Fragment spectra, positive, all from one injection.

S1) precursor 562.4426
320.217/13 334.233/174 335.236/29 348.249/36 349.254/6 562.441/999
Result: Fragment formulas: 348.249 C19H35NNaO3+, 334.233 C18H33NNaO3+, 320.217 C17H31NNaO3+. C32H61NNaO5+; most likely C32H61NO5 as [M+Na]+. No structure assigned. (p = 0.99). Observed at 12.7 min.
Candidates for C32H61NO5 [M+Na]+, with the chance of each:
0.14 2-(8-tetradecanoyloxyhexadecanoylamino)acetic acid, CCCCCCCCCCCCCC(=O)OC(CCCCCCCC)CCCCCCC(=O)NCC(=O)O
0.07 CC(C)CCCCCCCCCCC(=O)OC(CCCCCCCCCCC(C)C)CC(=O)NCC(=O)O
0.06 CCCCCCCCCCCCCC(=O)OC(CCCCCCCCCCCCC)CC(=O)NCC(=O)O (in silico)
0.73 other

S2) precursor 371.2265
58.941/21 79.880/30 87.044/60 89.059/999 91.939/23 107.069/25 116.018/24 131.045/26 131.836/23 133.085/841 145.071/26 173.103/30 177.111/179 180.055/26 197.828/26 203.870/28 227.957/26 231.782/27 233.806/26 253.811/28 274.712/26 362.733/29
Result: Fragment formulas: 133.085 C6H13O3+, 89.059 C4H9O2+. Octaethylene glycol, OCCOCCOCCOCCOCCOCCOCCOCCO or a close isomer (C16H34O9, [M+H]+). (p = 0.92). Observed at 14.8 min.
Candidates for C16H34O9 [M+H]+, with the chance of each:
0.45 Octaethylene glycol, OCCOCCOCCOCCOCCOCCOCCOCCO
0.55 other

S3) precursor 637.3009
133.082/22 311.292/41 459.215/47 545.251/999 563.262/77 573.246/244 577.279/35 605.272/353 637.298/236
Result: Assigned ions: 605.272 C36H37N4O5+, 573.246 C35H33N4O4+, 563.262 C34H35N4O4+, 545.251 C34H33N4O3+, 459.215 C30H27N4O+. C37H41N4O6+; most likely C37H40N4O6 as [M+H]+. No structure assigned. (p = 0.98). Observed at 11.2 min.
Candidates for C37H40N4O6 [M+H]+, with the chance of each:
0.26 C=Cc1c(C)c2cc3nc(c(CC(=O)OC)c4nc(cc5[nH]c(cc1[nH]2)c(C)c5CC)C(C)=C4C(=O)OC)C(=CCC(=O)OC)C3C
0.03 C=Cc1c(C)c2cc3nc(c(CCC(=O)OC)c4nc(cc5[nH]c(cc1[nH]2)c(C)c5CC)C(C)=C4C(=O)OC)C(CCC(=O)O)=C3C
0.71 other

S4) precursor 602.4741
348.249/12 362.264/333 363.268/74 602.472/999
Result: C35H65NNaO5+; most likely C35H65NO5 as [M+Na]+. No structure assigned. (p = 0.99). Observed at 13.6 min.
Candidates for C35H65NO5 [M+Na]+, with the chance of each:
0.13 COC(=O)CNC(=O)CC(CCCCCCCCCCCC(C)C)OC(=O)CCC=CCCCCCCCC(C)C
0.12 2-[9-[(Z)-pentadec-9-enoyl]oxyoctadecanoylamino]acetic acid, CCCCCC=CCCCCCCCC(=O)OC(CCCCCCCCC)CCCCCCCC(=O)NCC(=O)O
0.07 CC(C)CCCCCCCC=CCCC(=O)OC(CCCCCCCCCCCCC(C)C)CC(=O)NCC(=O)O (in silico)
0.68 other

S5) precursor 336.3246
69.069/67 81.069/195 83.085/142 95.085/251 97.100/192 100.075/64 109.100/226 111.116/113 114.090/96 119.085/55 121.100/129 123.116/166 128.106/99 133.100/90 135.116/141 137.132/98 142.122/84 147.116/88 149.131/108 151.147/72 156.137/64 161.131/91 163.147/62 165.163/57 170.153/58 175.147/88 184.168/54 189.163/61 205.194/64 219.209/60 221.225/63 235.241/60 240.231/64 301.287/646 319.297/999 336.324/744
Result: Assigned ions: 319.297 C22H39O+, 301.287 C22H37+, 109.100 C8H13+, 95.085 C7H11+. Ion formula C22H42NO+; adduct and structure open. (p = 0.99). Observed at 10.6 min.

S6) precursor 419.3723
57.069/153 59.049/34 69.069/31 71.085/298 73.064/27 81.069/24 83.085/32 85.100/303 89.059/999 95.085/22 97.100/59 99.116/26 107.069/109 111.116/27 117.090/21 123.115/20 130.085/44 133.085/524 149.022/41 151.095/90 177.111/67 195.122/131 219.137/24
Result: C24H51O5+; most likely C24H50O5 as [M+H]+. No structure assigned. (p = 0.98). Observed at 11.2 min.
Candidates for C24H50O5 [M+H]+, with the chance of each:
0.49 2-[2-[2-(2-hexadecoxyethoxy)ethoxy]ethoxy]ethanol, CCCCCCCCCCCCCCCCOCCOCCOCCOCCO
0.51 other

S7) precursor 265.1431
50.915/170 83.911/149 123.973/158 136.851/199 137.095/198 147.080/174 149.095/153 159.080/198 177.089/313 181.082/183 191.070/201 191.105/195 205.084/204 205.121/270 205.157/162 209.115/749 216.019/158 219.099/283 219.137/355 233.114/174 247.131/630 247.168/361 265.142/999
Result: C15H21O4+; most likely C15H20O4 as [M+H]+. No structure assigned. (p = 0.91). Observed at 15.2 min.

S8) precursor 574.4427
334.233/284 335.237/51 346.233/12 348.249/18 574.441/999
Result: Fragment formulas: 348.249 C19H35NNaO3+, 346.233 C19H33NNaO3+, 334.233 C18H33NNaO3+. C33H61NNaO5+; most likely C33H61NO5 as [M+Na]+. No structure assigned. (p = 0.99). Observed at 12.6 min.
Candidates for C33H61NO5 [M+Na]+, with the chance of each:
0.24 CC(C)CCCCCCCC=CCCC(=O)OC(CCCCCCCCCCC(C)C)CC(=O)NCC(=O)O
0.13 2-[8-[(Z)-pentadec-9-enoyl]oxyhexadecanoylamino]acetic acid, CCCCCC=CCCCCCCCC(=O)OC(CCCCCCCC)CCCCCCC(=O)NCC(=O)O
0.63 other

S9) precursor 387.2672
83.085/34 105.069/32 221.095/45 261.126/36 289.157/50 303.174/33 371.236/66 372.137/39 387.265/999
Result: Peaks explained: 371.236 C27H31O+, 289.157 C21H21O+, 221.095 C16H13O+. Precursor ion composition C28H35O+; no structure assigned. Observed at 11.3 min.

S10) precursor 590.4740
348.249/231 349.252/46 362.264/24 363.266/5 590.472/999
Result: C34H65NNaO5+; most likely C34H65NO5 as [M+Na]+. No structure assigned. (p = 0.99). Observed at 13.8 min.
Candidates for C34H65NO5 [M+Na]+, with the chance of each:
0.30 CC(C)CCCCCCCCCCCC(=O)OC(CCCCCCCCCCCC(C)C)CC(=O)NCC(=O)O
0.19 NAGly 15:0/17:0, CCCCCCCCCCCCCCC(=O)OC(CCCCCCCC)CCCCCCCC(=O)NCC(=O)O
0.06 CCCCCCCCCCCCCCC(CC(=O)NCC(=O)O)OC(=O)CCCCCCCCCCCC(C)C
0.45 other

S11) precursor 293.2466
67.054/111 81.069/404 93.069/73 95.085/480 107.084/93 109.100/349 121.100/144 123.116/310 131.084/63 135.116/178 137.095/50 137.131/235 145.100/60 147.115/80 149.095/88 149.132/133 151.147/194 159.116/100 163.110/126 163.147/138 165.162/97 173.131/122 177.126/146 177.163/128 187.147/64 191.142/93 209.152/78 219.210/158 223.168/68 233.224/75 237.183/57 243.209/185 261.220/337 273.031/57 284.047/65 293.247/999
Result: Fragments: 95.085 C7H11+, 81.069 C6H9+. Ion formula C19H33O2+; adduct and structure open. (p = 1.00). Observed at 10.7 min.

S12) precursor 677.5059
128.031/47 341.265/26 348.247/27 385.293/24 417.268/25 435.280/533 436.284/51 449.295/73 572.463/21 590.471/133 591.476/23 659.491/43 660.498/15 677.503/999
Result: Assigned ions: 590.471 C34H65NNaO5+, 449.295 C23H42N2NaO5+, 435.280 C22H40N2NaO5+, 128.031 C3H7NNaO3+. C37H70N2NaO7+; most likely C37H70N2O7 as [M+Na]+. No structure assigned. (p = 0.96). Observed at 12.8 min.
Candidates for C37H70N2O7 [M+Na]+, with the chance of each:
0.48 CC(C)CCCCCCCCCCCC(=O)OC(CCCCCCCCCCCC(C)C)CC(=O)NCC(=O)NC(CO)C(=O)O
0.07 NAGlySer 15:0/17:0, CCCCCCCCCCCCCCC(=O)OC(CCCCCCCC)CCCCCCCC(=O)NCC(=O)NC(CO)C(=O)O
0.05 CCCC(C)CCCCCCCCCC(CC(=O)NCC(=O)NC(CO)C(=O)O)OC(=O)CCCCCCCCCCCC(C)C
0.40 other

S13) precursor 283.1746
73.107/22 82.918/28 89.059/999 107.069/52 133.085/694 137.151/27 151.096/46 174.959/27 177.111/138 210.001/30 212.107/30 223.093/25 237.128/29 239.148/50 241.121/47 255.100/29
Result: Assigned ions: 177.111 C8H17O4+, 133.085 C6H13O3+, 107.069 C4H11O3+, 89.059 C4H9O2+. Ion formula C12H27O7+; adduct and structure open. Possibly formed in the source. (p = 1.00). Observed at 16.0 min.

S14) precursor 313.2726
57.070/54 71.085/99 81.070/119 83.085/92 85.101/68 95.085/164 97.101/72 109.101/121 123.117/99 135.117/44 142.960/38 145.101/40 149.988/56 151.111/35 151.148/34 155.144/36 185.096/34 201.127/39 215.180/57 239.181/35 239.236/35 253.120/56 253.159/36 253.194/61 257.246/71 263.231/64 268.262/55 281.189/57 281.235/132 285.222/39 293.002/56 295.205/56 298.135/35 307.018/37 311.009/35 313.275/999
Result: Fragment formulas: 109.101 C8H13+, 95.085 C7H11+, 81.070 C6H9+. Ion formula C19H37O3+; adduct and structure open. (p = 0.99). Observed at 10.7 min.

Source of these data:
Source given for the study: environmental samples
Instrument: LTQ Orbitrap Elite
Material: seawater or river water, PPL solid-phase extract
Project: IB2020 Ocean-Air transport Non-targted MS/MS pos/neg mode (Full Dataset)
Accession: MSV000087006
